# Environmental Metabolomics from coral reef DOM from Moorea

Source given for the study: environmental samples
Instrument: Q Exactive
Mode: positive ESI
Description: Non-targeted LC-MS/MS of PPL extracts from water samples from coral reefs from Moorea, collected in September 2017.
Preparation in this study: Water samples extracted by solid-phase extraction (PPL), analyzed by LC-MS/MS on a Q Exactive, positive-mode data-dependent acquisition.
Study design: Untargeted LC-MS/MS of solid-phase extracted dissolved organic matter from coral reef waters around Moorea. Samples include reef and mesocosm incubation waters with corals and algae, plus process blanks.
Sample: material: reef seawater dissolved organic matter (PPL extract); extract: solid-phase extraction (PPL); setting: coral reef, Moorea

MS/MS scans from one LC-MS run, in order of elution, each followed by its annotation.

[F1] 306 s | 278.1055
115.039 100 C5H7O3+ (C6H13NO2S lost)
104.053 31 C4H10NS+ (C7H10O5 lost)
218.085 24 C9H16NO3S+ (C2H4O2 lost)
198.076 22 C9H12NO4+ (C2H8OS lost)
119.016 19 C4H7O2S+ (C7H13NO3 lost)
87.044 13 C4H7O2+ (C7H13NO3S lost)
170.081 11 C8H12NO3+ (C3H8O2S lost)
246.079 11 C10H16NO4S+ (CH4O lost)
147.047 10 C6H11O2S+ (C5H9NO3 lost)
162.058 8 C6H12NO2S+ (C5H8O3 lost)
190.053 8 C7H12NO3S+ (C4H8O2 lost)
164.074 8 C6H14NO2S+ (C5H6O3 lost)
186.058 7 C8H12NO2S+ (C3H8O3 lost)
138.055 7 C7H8NO2+ (C4H12O3S lost)
205.053 7 C8H13O4S+ (C3H7NO lost)
222.080 5 C8H16NO4S+ (C3H4O lost)
158.081 5 C7H12NO3+ (C4H8O2S lost)
214.053 5 C9H12NO3S+ (C2H8O2 lost)
Interpretation: Likely formula C11H19NO5S ([M+H]+, ion C11H20NO5S+). Class: Carboxylic acids and derivatives. (p = 0.96)

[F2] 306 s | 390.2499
86.097 100 C5H12N+
372.240 94 C20H30N5O2+ (H2O lost)
99.092 83 C5H11N2+
99.044 76 C5H7O2+
120.081 37 C8H10N+
204.138 29 C13H18NO+ (C7H14N4O2 lost)
95.086 28 C7H11+
84.081 20 C5H10N+
309.132 19
337.128 19
141.113 18 C6H13N4+
355.137 18
330.217 18 C19H28N3O2+ (CH4N2O lost)
129.102 17 C6H13N2O+
85.029 17 C4H5O2+
295.117 17
100.076 17 C5H10NO+
323.111 15
Interpretation: Likely formula C20H31N5O3 ([M+H]+, ion C20H32N5O3+). Class: Carboxylic acids and derivatives. (p = 0.94).
Structure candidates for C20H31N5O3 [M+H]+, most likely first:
- Bacithrocin A 1, CC(C)CC(=O)NC(Cc1ccccc1)C(=O)NC(C=O)CCCNC(=N)N (0.20)
- CC(C)CC(NC(=O)Cc1ccccc1)C(=O)NC(C=O)CCCN=C(N)N (0.13)
- none of these (0.67)

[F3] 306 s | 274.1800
99.044 100 C5H7O2+ (C12H17N lost)
274.180 50 precursor
215.128 13
85.029 11 C4H5O2+ (C13H19N lost)
193.122 5 C12H17O2+ (C5H7N lost)
113.060 4
239.128 4
257.139 3
86.097 3
211.133 2
221.117 2
Interpretation: Composition C17H24NO2+; not identified further. (p = 0.97)

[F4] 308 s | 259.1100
227.085 100 C10H15N2O2S+ (CH4O lost)
259.111 26 precursor
124.076 25
86.096 11
136.076 5
146.118 4
102.055 4
97.040 3 C4H5N2O+ (C7H14O2S lost)
209.075 3 C10H13N2OS+ (CH6O2 lost)
167.052 3 C9H11OS+ (C2H8N2O2 lost)
166.069 3 C9H12NS+ (C2H7NO3 lost)
111.044 2
181.086 2
96.081 2
Interpretation: C11H18N2O3S, [M+H]+: COC(=O)CCCCC1SCC2NC(=O)NC21 or an isomer (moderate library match). Belongs to Biotin and derivatives.

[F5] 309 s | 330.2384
157.134 100 C8H17N2O+ (C8H15NO3 lost)
86.097 98 C5H12N+
146.118 54 C7H16NO2+ (C9H16N2O2 lost)
185.128 24 C9H17N2O2+ (C7H15NO2 lost)
99.044 8 C5H7O2+
330.239 7 precursor
295.117 6
123.117 5 C9H15+
313.127 4
85.029 4
295.153 4
267.122 4
281.101 3
235.097 3
128.071 3
263.090 3
217.086 2
84.081 2
Interpretation: Likely formula C16H31N3O4 ([M+H]+, ion C16H32N3O4+). Class: Polypeptides. (p = 0.96)

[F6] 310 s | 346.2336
173.128 100 C8H17N2O2+ (C8H15NO3 lost)
86.096 56 C5H12N+
146.118 46 C7H16NO2+
346.238 40
153.139 30 C9H17N2+ (C7H15NO5 lost)
201.123 22 C9H17N2O3+ (C7H15NO2 lost)
87.055 10 C3H7N2O+
311.184 6
84.081 5 C5H10N+
99.044 5 C5H7O2+
175.111 5 C12H15O+ (C4H17N3O4 lost)
128.107 5 C7H14NO+
205.135 4
133.101 4 C10H13+
147.117 4 C11H15+ (C5H17N3O5 lost)
162.037 4
311.111 4
203.143 4
Interpretation: Likely formula C16H31N3O5 ([M+H]+, ion C16H32N3O5+). (p = 0.94)

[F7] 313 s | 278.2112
278.211 100 precursor
121.101 31 C9H13+ (C8H15NO2 lost)
149.096 12 C10H13O+ (C7H15NO lost)
124.112 9 C8H14N+ (C9H14O2 lost)
107.086 8 C8H11+ (C9H17NO2 lost)
120.081 7 C8H10N+ (C9H18O2 lost)
181.122 6 C11H17O2+ (C6H11N lost)
129.102 3
133.032 3
218.084 3
84.081 3 C5H10N+ (C12H18O2 lost)
246.111 2
204.068 2
260.091 2
98.096 2 C6H12N+ (C11H16O2 lost)
260.128 2
233.130 2
232.096 2
Interpretation: Composition C17H28NO2+; not identified further. (p = 0.99)

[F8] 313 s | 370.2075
99.044 100 C5H7O2+
117.055 78 C5H9O3+
87.044 27 C4H7O2+
335.150 19
353.161 16
131.070 15 C6H11O3+
115.075 15 C6H11O2+
317.139 13
289.143 12
86.097 11
335.112 10
307.154 9
353.123 8
89.060 7 C4H9O2+
229.122 7
101.060 7 C5H9O2+
120.081 6
275.128 6
Interpretation: Likely formula C15H28O9 ([M+NH4]+, ion C15H32NO9+). Class: Carboxylic acids and derivatives. (p = 0.95).
Structure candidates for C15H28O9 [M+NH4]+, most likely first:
- COC(=O)CCOCCOCCOCCOCCOCCC(=O)O (0.09)
- COC(=O)CCOCCOCCOCCOCCOCC(=O)OC (0.04)
- none of these (0.87)

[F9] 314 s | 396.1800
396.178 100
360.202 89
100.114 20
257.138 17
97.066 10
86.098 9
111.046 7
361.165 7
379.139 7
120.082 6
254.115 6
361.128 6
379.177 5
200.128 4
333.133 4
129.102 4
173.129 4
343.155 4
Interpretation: No annotation.

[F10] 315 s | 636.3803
117.055 100 C5H9O3+
89.060 45 C4H9O2+
133.086 31 C6H13O3+
86.097 25
120.081 12
161.081 10 C7H13O4+
177.112 8 C8H17O4+
87.044 7 C4H7O2+
129.102 7
116.071 6
84.081 6
84.045 5
136.076 3
243.088 3
180.102 3
131.070 3
636.379 3 precursor
187.108 2
Interpretation: Composition C27H58NO15+; not identified further. Class: Carboxylic acids and derivatives. (p = 0.98)

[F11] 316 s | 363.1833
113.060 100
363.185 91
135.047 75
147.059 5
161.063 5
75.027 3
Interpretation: No annotation.

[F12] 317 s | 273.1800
144.066 100 C6H10NO3+ (C7H15NO lost)
213.160 52 C11H21N2O2+ (C2H4O2 lost)
154.123 45 C9H16NO+ (C4H9NO3 lost)
88.112 32 C5H14N+ (C8H11NO4 lost)
161.081 25 C7H13O4+ (C6H12N2 lost)
98.060 20 C5H8NO+ (C8H17NO3 lost)
111.044 19 C6H7O2+ (C7H18N2O2 lost)
84.045 19 C4H6NO+ (C9H19NO3 lost)
214.144 16 C11H20NO3+ (C2H5NO lost)
143.070 15 C7H11O3+ (C6H14N2O lost)
186.076 14 C8H12NO4+ (C5H13N lost)
115.075 14 C6H11O2+ (C7H14N2O2 lost)
153.139 13 C9H17N2+ (C4H8O4 lost)
129.055 12 C6H9O3+ (C7H16N2O lost)
241.155 12 C12H21N2O3+ (CH4O lost)
171.149 11 C9H19N2O+ (C4H6O3 lost)
97.065 7 C6H9O+ (C7H16N2O3 lost)
93.070 7 C7H9+ (C6H16N2O4 lost)
Interpretation: Likely formula C13H24N2O4 ([M+H]+, ion C13H25N2O4+). Class: Carboxylic acids and derivatives. (p = 0.95)
